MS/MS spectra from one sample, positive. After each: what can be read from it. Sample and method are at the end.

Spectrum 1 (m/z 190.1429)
large: [172.133 [C9H18NO2+ (loss of H2O)] 190.143 [C9H20NO3+ (precursor)]]
small: [95.089 109.106 112.113 [C7H14N+ (loss of C2H6O3)] 126.129 [C8H16N+ (loss of CH2O2 + H2O)] 130.123 [C7H16NO+ (loss of C2H4O2)] 154.116 172.099 173.141]
Annotation: Likely formula C9H19NO3 ([M+H]+, ion C9H20NO3+). Estimated probability 0.95. Retention 2.1 min.
Possible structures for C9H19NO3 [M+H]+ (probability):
0.07 CCCCCC(O)C(N)CC(=O)O (in silico)
0.03 CCCCC(O)CC(N)CC(=O)O (in silico)
0.90 not listed

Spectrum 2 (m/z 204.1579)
large: [144.137 [C8H18NO+ (loss of C2H4O2)] 186.148 [C10H20NO2+ (loss of H2O)] 204.158 [C10H22NO3+ (precursor)]]
small: [102.055 [C4H8NO2+] 103.062 126.126 [C8H16N+ (loss of C2H6O3)] 145.141 168.134 185.123 187.157]
Annotation: Ion formula C10H22NO3+; adduct and structure open. Estimated probability 1.00. Retention 2.1 min.

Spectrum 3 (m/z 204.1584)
large: [186.148 [C10H20NO2+ (loss of H2O)] 204.158 [C10H22NO3+ (precursor)]]
small: [95.081 102.055 [C4H8NO2+] 126.103 126.127 [C8H16N+ (loss of C2H6O3)] 142.116 144.139 [C8H18NO+ (loss of C2H4O2)] 145.143 187.145]
Annotation: Ion formula C10H22NO3+; adduct and structure open. Estimated probability 1.00. Retention 2.1 min.

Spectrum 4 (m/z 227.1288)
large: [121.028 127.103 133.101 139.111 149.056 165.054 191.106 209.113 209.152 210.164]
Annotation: No annotation. Retention 2.8 min.

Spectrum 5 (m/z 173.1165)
large: [109.101 [C8H13+ (loss of CH2O2 + H2O)] 173.116 [C9H17O3+ (precursor)]]
small: [81.069 [C6H9+ (loss of C3H8O3)] 110.102 117.062 144.001 150.007 154.127 155.087 155.112]
Annotation: Likely formula C9H16O3 ([M+H]+, ion C9H17O3+). Estimated probability 0.93. Retention 3.2 min.
Possible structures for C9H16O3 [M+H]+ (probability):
0.25 Hexacyclonate, O=C(O)CC1(CO)CCCCC1
0.05 3-hydroxy-1,2,3-trimethylcyclopentane-1-carboxylic acid, CC1C(C)(O)CCC1(C)C(=O)O
0.04 1-hydroxy-2,2,5-trimethylcyclopentane-1-carboxylic acid, CC1CCC(C)(C)C1(O)C(=O)O
0.66 not listed

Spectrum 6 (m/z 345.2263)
large: [155.106 [C9H15O2+] 173.117 [C9H17O3+]]
small: [109.100 [C8H13+] 163.078 164.080 173.074 174.118 293.214 328.230 343.264]
Annotation: Ion formula C18H33O6+; adduct and structure open. Estimated probability 0.96. Retention 3.3 min.

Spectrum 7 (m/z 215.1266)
large: [91.055 [C7H7+] 105.069 [C8H9+] 107.086 [C8H11+] 109.102 [C8H13+] 133.100 [C10H13+ (loss of CH6O4)] 151.115 169.121 [C10H17O2+ (loss of CH2O2)] 170.084 170.130 215.128 [C11H19O4+ (precursor)]]
Annotation: Ion formula C11H19O4+; adduct and structure open. Estimated probability 0.96. Retention 3.8 min.

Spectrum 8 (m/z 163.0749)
large: [105.034 [C7H5O+ (loss of C3H6O)] 163.075 [C10H11O2+ (precursor)]]
small: [106.036]
Annotation: Ion formula C10H11O2+; adduct and structure open. Estimated probability 1.00. Retention 3.9 min.
Possible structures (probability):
0.38 Allyl benzoate, C=CCOC(=O)c1ccccc1 as [M+H]+
0.11 Benzoylacetone, CC(=O)CC(=O)c1ccccc1 as [M+H]+
0.06 3-hydroxypropyl benzoate, O=C(OCCCO)c1ccccc1 as [M+H-H2O]+
0.45 not listed

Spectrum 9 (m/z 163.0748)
large: [105.033 [C7H5O+ (loss of C3H6O)] 122.102 163.074 [C10H11O2+ (precursor)]]
small: [92.972 105.002 106.040 107.077 145.068]
Annotation: Likely formula C10H10O2 ([M+H]+, ion C10H11O2+). Estimated probability 0.96. Retention 4.0 min.
Possible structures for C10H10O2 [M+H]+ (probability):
0.24 Benzoylacetone, CC(=O)CC(=O)c1ccccc1
0.15 1-(7-methoxycyclohepta-1,3,4,6-tetraen-1-yl)ethanone, COC1=CC=C=CC=C1C(C)=O
0.08 Allyl benzoate, C=CCOC(=O)c1ccccc1
0.53 not listed

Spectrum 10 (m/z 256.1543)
large: [105.034 [C7H5O+] 163.074 [C10H11O2+ (loss of C3H11NO2)] 239.129 [C13H19O4+ (loss of NH3)]]
small: [164.076 197.013 215.014 240.131]
Annotation: Likely formula C13H18O4 ([M+NH4]+, ion C13H22NO4+). Likely class: Benzene and substituted derivatives. Estimated probability 0.95. Retention 4.0 min.
Possible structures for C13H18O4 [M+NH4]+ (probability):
0.28 1-(2-hydroxypropoxy)propan-2-yl benzoate, CC(O)COCC(C)OC(=O)c1ccccc1
0.09 1-(1-hydroxypropan-2-yloxy)propan-2-yl benzoate, CC(CO)OCC(C)OC(=O)c1ccccc1
0.07 2-(2-hydroxypropoxy)propyl benzoate, CC(O)COC(C)COC(=O)c1ccccc1
0.03 2-(1-hydroxypropan-2-yloxy)propyl benzoate, CC(CO)OC(C)COC(=O)c1ccccc1
0.53 not listed

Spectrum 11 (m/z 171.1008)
large: [99.045 [C5H7O2+ (loss of C4H8O)] 101.025 [C4H5O3+ (loss of C5H10)] 107.086 [C8H11+ (loss of CH2O2 + H2O)] 171.103 [C9H15O3+ (precursor)]]
small: [93.072 97.030 111.044 [C6H7O2+ (loss of C3H8O)] 125.095 [C8H13O+ (loss of CH2O2)] 135.081 [C9H11O+ (loss of 2 H2O)] 153.096]
Annotation: Likely formula C9H14O3 ([M+H]+, ion C9H15O3+). Estimated probability 0.91. Retention 4.1 min.

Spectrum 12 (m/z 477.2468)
large: [105.032 [C7H5O+] 163.074 [C10H11O2+] 239.126 [C13H19O4+] 261.109]
small: [164.079 239.073 [C15H11O3+] 240.118 475.303 475.340 477.248 [C26H37O8+ (precursor)]]
Annotation: Likely formula C13H18O4 ([2M+H]+, ion C26H37O8+). Likely class: Benzene and substituted derivatives. Another ion of the same compound would help confirm this. Estimated probability 0.93. Retention 4.1 min.

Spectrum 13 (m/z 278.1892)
large: [233.133 [C18H17+ (loss of C2H7N)] 278.188 [C20H24N+ (precursor)]]
small: [91.055 [C7H7+] 105.070 [C8H9+] 178.077 179.081 191.084 [C15H11+ (loss of C5H13N)] 204.094 218.110 234.136]
Annotation: Ion formula C20H24N+; adduct and structure open. Likely class: Dibenzocycloheptenes. Estimated probability 0.99. Retention 4.1 min.

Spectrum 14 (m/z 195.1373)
large: [149.133 [C11H17+ (loss of CH2O2)] 195.138 [C12H19O2+ (precursor)]]
small: [91.053 [C7H7+] 93.070 [C7H9+] 95.087 [C7H11+] 133.103 135.116 [C10H15+ (loss of C2H4O2)] 159.115 [C12H15+ (loss of 2 H2O)] 167.143 [C11H19O+ (loss of CO)] 177.127 [C12H17O+ (loss of H2O)]]
Annotation: Ion formula C12H19O2+; adduct and structure open. Estimated probability 1.00. Retention 4.1 min.

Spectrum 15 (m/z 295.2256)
large: [189.111 277.216 [C18H29O2+ (loss of H2O)] 278.215 293.215 295.225 [C18H31O3+ (precursor)]]
small: [107.087 [C8H11+] 151.113 [C10H15O+] 179.142 [C12H19O+] 259.208 [C18H27O+ (loss of 2 H2O)] 293.197]
Annotation: Ion formula C18H31O3+; adduct and structure open. Likely class: Fatty Acyls. Estimated probability 0.99. Retention 4.2 min.

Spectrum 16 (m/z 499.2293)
large: [261.108 [C13H18NaO4+] 262.114]
small: [259.094 263.119 497.141 497.188]
Annotation: Ion formula C26H36NaO8+; adduct and structure open. Estimated probability 0.94. Retention 4.2 min.

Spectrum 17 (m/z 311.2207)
large: [195.137 [C12H19O2+] 275.196 293.211 [C18H29O3+ (loss of H2O)] 294.215 311.221 [C18H31O4+ (precursor)]]
small: [139.109 163.101 163.114 189.112 [C9H17O4+] 291.195]
Annotation: Ion formula C18H31O4+; adduct and structure open. Estimated probability 0.99. Retention 4.3 min.

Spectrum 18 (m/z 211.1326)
large: [105.032 [C7H5O+] 149.061 [C9H9O2+ (loss of C3H10O)] 193.122 [C12H17O2+ (loss of H2O)] 211.132 [C12H19O3+ (precursor)]]
small: [97.105 109.100 [C8H13+] 111.079 [C7H11O+] 150.070 157.108 175.107]
Annotation: Ion formula C12H19O3+; adduct and structure open. Estimated probability 0.96. Retention 4.4 min.

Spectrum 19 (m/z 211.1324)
large: [105.033 [C7H5O+] 149.056 193.121 [C12H17O2+ (loss of H2O)] 211.133 [C12H19O3+ (precursor)]]
small: [105.073 150.063 157.102 [C12H13+ (loss of 3 H2O)] 175.110 [C12H15O+ (loss of 2 H2O)] 194.130 195.143]
Annotation: Ion formula C12H19O3+; adduct and structure open. Estimated probability 0.92. Retention 4.4 min.

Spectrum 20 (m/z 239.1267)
large: [105.033 [C7H5O+] 163.075 [C10H11O2+ (loss of C3H8O2)]]
small: [91.057 97.073 118.100 141.099 163.042 164.060 164.082 221.153]
Annotation: Likely formula C13H18O4 ([M+H]+, ion C13H19O4+). Estimated probability 0.93. Retention 5.0 min.
Possible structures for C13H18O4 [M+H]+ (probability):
0.30 1-(2-hydroxypropoxy)propan-2-yl benzoate, CC(O)COCC(C)OC(=O)c1ccccc1
0.12 3-(3-hydroxypropoxy)propyl benzoate, O=C(OCCCOCCCO)c1ccccc1
0.06 2-(2-hydroxypropoxy)propyl benzoate, CC(O)COC(C)COC(=O)c1ccccc1
0.06 1-(1-hydroxypropan-2-yloxy)propan-2-yl benzoate, CC(CO)OCC(C)OC(=O)c1ccccc1
0.03 2-(1-hydroxypropan-2-yloxy)propyl benzoate, CC(CO)OC(C)COC(=O)c1ccccc1
0.43 not listed

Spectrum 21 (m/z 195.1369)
large: [149.133 [C11H17+ (loss of CH2O2)] 195.137 [C12H19O2+ (precursor)]]
small: [81.069 [C6H9+] 91.054 [C7H7+] 93.068 [C7H9+] 107.086 [C8H11+ (loss of C4H8O2)] 121.099 133.095 159.116 [C12H15+ (loss of 2 H2O)] 177.126 [C12H17O+ (loss of H2O)]]
Annotation: Ion formula C12H19O2+; adduct and structure open. Estimated probability 1.00. Retention 5.3 min.

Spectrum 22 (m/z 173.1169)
large: [109.103 [C8H13+ (loss of CH2O2 + H2O)] 155.105 173.115 [C9H17O3+ (precursor)]]
small: [102.099 107.084 [C8H11+ (loss of CH6O3)] 130.054 137.078 137.097 [C9H13O+ (loss of 2 H2O)] 145.087 [C7H13O3+ (loss of C2H4)]]
Annotation: Likely formula C9H16O3 ([M+H]+, ion C9H17O3+). Estimated probability 0.91. Retention 5.3 min.
Possible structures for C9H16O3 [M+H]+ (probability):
0.07 Hexacyclonate, O=C(O)CC1(CO)CCCCC1
0.05 8-oxo-nonanoic acid, CC(=O)CCCCCCC(=O)O
0.04 FA 9:1+1O, O=CCCCCCCCC(=O)O
0.84 not listed

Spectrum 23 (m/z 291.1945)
large: [175.113 [C12H15O+] 193.122 [C12H17O2+ (loss of C6H10O)] 291.195 [C18H27O3+ (precursor)]]
small: [151.112 [C10H15O+] 177.088 179.106 [C11H15O2+] 245.159 245.192 [C17H25O+ (loss of CH2O2)] 273.186 [C18H25O2+ (loss of H2O)] 274.184]
Annotation: Ion formula C18H27O3+; adduct and structure open. Estimated probability 0.97. Retention 5.3 min.

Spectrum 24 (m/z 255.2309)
large: [95.087 [C7H11+] 114.103 125.097 [C8H13O+] 157.124 [C9H17O2+ (loss of C7H14)] 163.144 167.141 219.210 [C16H27+ (loss of 2 H2O)] 236.211 237.181 237.220 [C16H29O+ (loss of H2O)]]
Annotation: Ion formula C16H31O2+; adduct and structure open. Estimated probability 0.99. Retention 5.8 min.

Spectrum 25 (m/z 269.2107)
large: [121.102 [C9H13+] 123.115 [C9H15+] 135.117 [C10H15+] 167.107 [C10H15O2+] 205.195 [C15H25+ (loss of CH2O2 + H2O)] 223.204 [C15H27O+ (loss of CH2O2)] 224.208 233.181 234.193 251.201 [C16H27O2+ (loss of H2O)]]
Annotation: Ion formula C16H29O3+; adduct and structure open. Estimated probability 0.95. Retention 6.0 min.

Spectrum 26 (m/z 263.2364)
large: [245.227 [C18H29+ (loss of H2O)] 263.237 [C18H31O+ (precursor)]]
small: [95.087 [C7H11+] 109.104 121.101 [C9H13+] 165.165 [C12H21+ (loss of C6H10O)] 179.178 [C13H23+ (loss of C5H8O)] 189.160 245.191 246.232]
Annotation: Ion formula C18H31O+; adduct and structure open. Estimated probability 1.00. Retention 6.2 min.

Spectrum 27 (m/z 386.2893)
large: [102.056 [C4H8NO2+] 130.049 [C5H8NO3+] 148.060 [C5H10NO4+] 386.290 [C21H40NO5+ (precursor)]]
small: [84.046 [C4H6NO+] 131.052 149.066 239.239 [C16H31O+] 368.282 369.273]
Annotation: Level 2: C21H39NO5 | [M+H]+ | CCCCCCCCCCCCCCCC(=O)NC(CCC(=O)O)C(=O)O The spectrum does not place double bonds or branches. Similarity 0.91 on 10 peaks. Retention 6.4 min.

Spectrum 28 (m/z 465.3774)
large: [89.060 133.087 177.110 271.265 [C17H35O2+] 283.174 [C12H27O7+] 465.375 [C25H53O7+ (precursor)]]
small: [189.111 [C9H17O4+] 284.180 295.224 315.273]
Annotation: Likely formula C25H52O7 ([M+H]+, ion C25H53O7+). Estimated probability 0.94. Retention 6.8 min.
Possible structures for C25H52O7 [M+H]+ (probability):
0.34 CCCCCCCCCCCCCOCCOCCOCCOCCOCCOCCO
0.13 CC(C)CCCCCCCCCCOCCOCCOCCOCCOCCOCCO
0.53 not listed

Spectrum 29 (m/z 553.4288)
large: [133.087 [C6H13O3+] 177.112 [C8H17O4+] 221.133 [C17H17+] 240.153 371.225 [C16H35O9+] 553.430 [C29H61O9+ (precursor)]]
small: [89.059 [C4H9O2+] 271.261 [C17H35O2+] 372.227 533.386]
Annotation: Likely formula C29H60O9 ([M+H]+, ion C29H61O9+). Estimated probability 0.91. Retention 6.8 min.
Possible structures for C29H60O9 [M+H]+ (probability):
0.36 CCCCCCCCCCCCCOCCOCCOCCOCCOCCOCCOCCOCCO
0.05 CC(C)CCCCCCCCCCOCCOCCOCCOCCOCCOCCOCCOCCO
0.59 not listed

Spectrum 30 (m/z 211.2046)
large: [81.070 [C6H9+] 85.102 [C6H13+] 95.086 [C7H11+] 105.032 109.101 [C8H13+] 123.109 149.058 193.192]
small: [97.097 137.134 [C10H17+ (loss of C4H10O)]]
Annotation: Ion formula C14H27O+; adduct and structure open. Estimated probability 0.91. Retention 6.9 min.

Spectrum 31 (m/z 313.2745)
large: [135.116 [C10H15+] 149.060 219.210 [C16H27+ (loss of C3H10O3)] 237.221 [C16H29O+ (loss of C3H8O2)] 238.227 295.260 [C19H35O2+ (loss of H2O)] 313.272 [C19H37O3+ (precursor)]]
small: [123.118 [C9H15+] 220.211 295.231]
Annotation: Ion formula C19H37O3+; adduct and structure open. Estimated probability 1.00. Retention 7.4 min.

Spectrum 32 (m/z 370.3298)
large: [86.096 [C5H12N+] 132.101 [C6H14NO2+] 324.323 [C21H42NO+ (loss of CH2O2)] 325.321 368.347]
small: [95.084 [C7H11+] 118.091 132.075 133.102 352.317]
Annotation: Ion formula C22H44NO3+; adduct and structure open. Estimated probability 0.99. Retention 7.6 min.

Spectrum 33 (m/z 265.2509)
large: [247.242 [C18H31+ (loss of H2O)] 265.252 [C18H33O+ (precursor)]]
small: [93.066 95.087 [C7H11+] 97.101 [C7H13+] 111.113 121.102 [C9H13+] 135.117 [C10H15+] 165.157 177.163 [C13H21+ (loss of C5H12O)]]
Annotation: Ion formula C18H33O+; adduct and structure open. Estimated probability 0.98. Retention 7.7 min.

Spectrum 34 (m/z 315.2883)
large: [239.236 [C16H31O+ (loss of C3H8O2)] 240.237 297.277 [C19H37O2+ (loss of H2O)]]
small: [95.084 [C7H11+] 109.102 [C8H13+] 123.120 149.060 221.229 [C16H29+ (loss of C3H10O3)] 298.278 315.286 [C19H39O3+ (precursor)]]
Annotation: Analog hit: Ceratodictyol | CCCCCCCCCCC(O)C=CCCCOCC(O)CO | [M+H]+ | delta -15.9949 | -O. 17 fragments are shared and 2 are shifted. Likely C19H38O3, observed as [M+H]+. Likely change: one oxygen fewer (a deoxy form). Treat the relationship as a lead only. Retention 7.9 min.

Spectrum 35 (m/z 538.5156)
large: [208.211 264.266 [C18H34N+] 265.263 282.276 404.850 502.500 [C34H64NO+ (loss of 2 H2O)] 520.466 520.507 [C34H66NO2+ (loss of H2O)] 521.519 523.513]
Annotation: Level 3: Cer 18:1;O2/16:0 | C34H67NO3 | [M+H]+. Double-bond positions are not determined. Retention 9.9 min.

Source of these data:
Sample origin: Homo sapiens
Acquired on: maXis
Study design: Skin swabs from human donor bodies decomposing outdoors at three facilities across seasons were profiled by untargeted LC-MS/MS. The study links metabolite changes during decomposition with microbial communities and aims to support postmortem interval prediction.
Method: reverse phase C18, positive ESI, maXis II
Extract: 80% methanol
Clinical group: deceased
Material: skin swab
Treatment: decomposition of donor body outdoors
Data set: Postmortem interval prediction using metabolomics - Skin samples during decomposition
